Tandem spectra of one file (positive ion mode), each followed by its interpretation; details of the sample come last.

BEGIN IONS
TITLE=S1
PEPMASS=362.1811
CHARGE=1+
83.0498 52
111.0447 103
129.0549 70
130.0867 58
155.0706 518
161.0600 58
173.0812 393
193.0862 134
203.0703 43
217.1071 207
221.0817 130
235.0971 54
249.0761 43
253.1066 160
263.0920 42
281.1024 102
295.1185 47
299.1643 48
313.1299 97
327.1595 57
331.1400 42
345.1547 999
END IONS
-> Composition C16H28NO8+; not identified further. Estimated probability 0.91. Retention time: 451 s.
Fragment ions: 345.1547 = C16H25O8+; 331.1400 = C15H23O8+; 313.1299 = C15H21O7+; 295.1185 = C15H19O6+; 281.1024 = C14H17O6+; 263.0920 = C14H15O5+; 253.1066 = C13H17O5+; 249.0761 = C13H13O5+; 235.0971 = C13H15O4+; 217.1071 = C10H17O5+; 193.0862 = C11H13O3+; 173.0812 = C8H13O4+; 161.0600 = C10H9O2+; 155.0706 = C8H11O3+; 129.0549 = C6H9O3+; 111.0447 = C6H7O2+; 83.0498 = C5H7O+

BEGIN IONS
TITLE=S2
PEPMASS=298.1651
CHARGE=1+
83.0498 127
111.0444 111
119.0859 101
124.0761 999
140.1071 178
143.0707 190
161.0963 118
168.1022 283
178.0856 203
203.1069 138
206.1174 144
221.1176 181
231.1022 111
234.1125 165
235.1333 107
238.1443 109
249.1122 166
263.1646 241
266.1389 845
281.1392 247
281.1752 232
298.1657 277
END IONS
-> Best ion formula, uncertain: C15H24NO5+. Estimated probability 0.55. Retention time: 451 s.
Fragment ions: 298.1657 = C15H24NO5+ (precursor); 281.1392 = C15H21O5+; 266.1389 = C14H20NO4+; 249.1122 = C14H17O4+; 238.1443 = C13H20NO3+; 235.1333 = C14H19O3+; 234.1125 = C13H16NO3+; 231.1022 = C14H15O3+; 221.1176 = C13H17O3+; 206.1174 = C12H16NO2+; 203.1069 = C13H15O2+; 168.1022 = C9H14NO2+; 161.0963 = C11H13O+; 143.0707 = C7H11O3+; 140.1071 = C8H14NO+; 124.0761 = C7H10NO+; 119.0859 = C9H11+; 111.0444 = C6H7O2+; 83.0498 = C5H7O+

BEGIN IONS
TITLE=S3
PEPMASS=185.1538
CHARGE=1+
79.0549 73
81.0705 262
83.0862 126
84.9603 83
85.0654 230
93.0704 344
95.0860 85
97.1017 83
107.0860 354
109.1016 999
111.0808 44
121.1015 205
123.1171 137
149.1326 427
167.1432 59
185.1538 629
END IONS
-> Composition C11H21O2+; not identified further. Estimated probability 1.00. Retention time: 452 s.
Fragment ions: 185.1538 = C11H21O2+ (precursor); 167.1432 = C11H19O+; 149.1326 = C11H17+; 123.1171 = C9H15+; 121.1015 = C9H13+; 111.0808 = C7H11O+; 109.1016 = C8H13+; 107.0860 = C8H11+; 97.1017 = C7H13+; 95.0860 = C7H11+; 93.0704 = C7H9+; 85.0654 = C5H9O+; 83.0862 = C6H11+; 81.0705 = C6H9+; 79.0549 = C6H7+

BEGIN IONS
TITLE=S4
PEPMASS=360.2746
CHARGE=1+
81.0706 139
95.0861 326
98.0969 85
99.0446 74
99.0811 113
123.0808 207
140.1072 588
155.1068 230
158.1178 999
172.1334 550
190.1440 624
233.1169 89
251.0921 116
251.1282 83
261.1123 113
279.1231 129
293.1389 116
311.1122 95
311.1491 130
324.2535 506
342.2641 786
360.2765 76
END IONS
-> Ion C19H38NO5+, likely [M+H]+ of C19H37NO5; structure open. Estimated probability 0.89. Retention time: 452 s.
Fragment ions: 360.2765 = C19H38NO5+ (precursor); 342.2641 = C19H36NO4+; 324.2535 = C19H34NO3+; 190.1440 = C9H20NO3+; 172.1334 = C9H18NO2+; 158.1178 = C8H16NO2+; 155.1068 = C9H15O2+; 140.1072 = C8H14NO+; 123.0808 = C8H11O+; 99.0811 = C6H11O+; 99.0446 = C5H7O2+; 98.0969 = C6H12N+; 95.0861 = C7H11+; 81.0706 = C6H9+

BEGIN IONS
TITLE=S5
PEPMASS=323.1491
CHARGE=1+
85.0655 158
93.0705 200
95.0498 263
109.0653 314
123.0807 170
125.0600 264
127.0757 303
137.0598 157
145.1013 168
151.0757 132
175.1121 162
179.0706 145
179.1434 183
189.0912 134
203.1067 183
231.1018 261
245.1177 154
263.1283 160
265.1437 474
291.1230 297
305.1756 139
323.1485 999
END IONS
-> Composition C17H23O6+; not identified further. Estimated probability 1.00. Retention time: 453 s.
Fragment ions: 323.1485 = C17H23O6+ (precursor); 291.1230 = C16H19O5+; 265.1437 = C15H21O4+; 263.1283 = C15H19O4+; 245.1177 = C15H17O3+; 231.1018 = C14H15O3+; 203.1067 = C13H15O2+; 189.0912 = C12H13O2+; 179.1434 = C12H19O+; 179.0706 = C10H11O3+; 175.1121 = C12H15O+; 151.0757 = C9H11O2+; 145.1013 = C11H13+; 137.0598 = C8H9O2+; 127.0757 = C7H11O2+; 125.0600 = C7H9O2+; 123.0807 = C8H11O+; 109.0653 = C7H9O+; 95.0498 = C6H7O+; 93.0705 = C7H9+; 85.0655 = C5H9O+

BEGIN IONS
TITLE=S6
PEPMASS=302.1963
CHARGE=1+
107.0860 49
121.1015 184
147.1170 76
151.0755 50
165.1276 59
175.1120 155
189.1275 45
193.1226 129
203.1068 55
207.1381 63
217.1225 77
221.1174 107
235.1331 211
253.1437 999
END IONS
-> Composition C15H28NO5+; not identified further. Estimated probability 1.00. Retention time: 453 s.
Fragment ions: 253.1437 = C14H21O4+; 235.1331 = C14H19O3+; 221.1174 = C13H17O3+; 217.1225 = C14H17O2+; 207.1381 = C13H19O2+; 203.1068 = C13H15O2+; 193.1226 = C12H17O2+; 189.1275 = C13H17O+; 175.1120 = C12H15O+; 165.1276 = C11H17O+; 151.0755 = C9H11O2+; 147.1170 = C11H15+; 121.1015 = C9H13+; 107.0860 = C8H11+

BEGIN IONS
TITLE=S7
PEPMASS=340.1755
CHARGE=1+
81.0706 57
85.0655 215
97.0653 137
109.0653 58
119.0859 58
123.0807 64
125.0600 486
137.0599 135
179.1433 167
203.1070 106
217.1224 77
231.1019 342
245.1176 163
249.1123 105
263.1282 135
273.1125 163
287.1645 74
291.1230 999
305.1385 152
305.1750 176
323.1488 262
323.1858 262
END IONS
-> Ion C17H26NO6+, likely [M+NH4]+ of C17H22O6; structure open. Estimated probability 0.98. Retention time: 453 s.
Fragment ions: 323.1488 = C17H23O6+; 305.1385 = C17H21O5+; 291.1230 = C16H19O5+; 273.1125 = C16H17O4+; 263.1282 = C15H19O4+; 249.1123 = C14H17O4+; 245.1176 = C15H17O3+; 231.1019 = C14H15O3+; 217.1224 = C14H17O2+; 203.1070 = C13H15O2+; 179.1433 = C12H19O+; 137.0599 = C8H9O2+; 125.0600 = C7H9O2+; 123.0807 = C8H11O+; 119.0859 = C9H11+; 109.0653 = C7H9O+; 97.0653 = C6H9O+; 85.0655 = C5H9O+; 81.0706 = C6H9+

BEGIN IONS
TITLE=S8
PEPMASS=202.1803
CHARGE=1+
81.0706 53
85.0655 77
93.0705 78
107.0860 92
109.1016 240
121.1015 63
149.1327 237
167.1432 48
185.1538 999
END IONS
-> Ion C11H24NO2+, likely [M+NH4]+ of C11H20O2; structure open. Estimated probability 0.98. Retention time: 454 s.
Fragment ions: 185.1538 = C11H21O2+; 167.1432 = C11H19O+; 149.1327 = C11H17+; 121.1015 = C9H13+; 109.1016 = C8H13+; 107.0860 = C8H11+; 93.0705 = C7H9+; 85.0655 = C5H9O+; 81.0706 = C6H9+

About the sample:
Source given for the study: environmental samples
MS platform: Q Exactive
This injection: material: seawater dissolved organic matter; setting: surface seawater, pier; method: acidic mobile phase
Title: 2D-DOM I
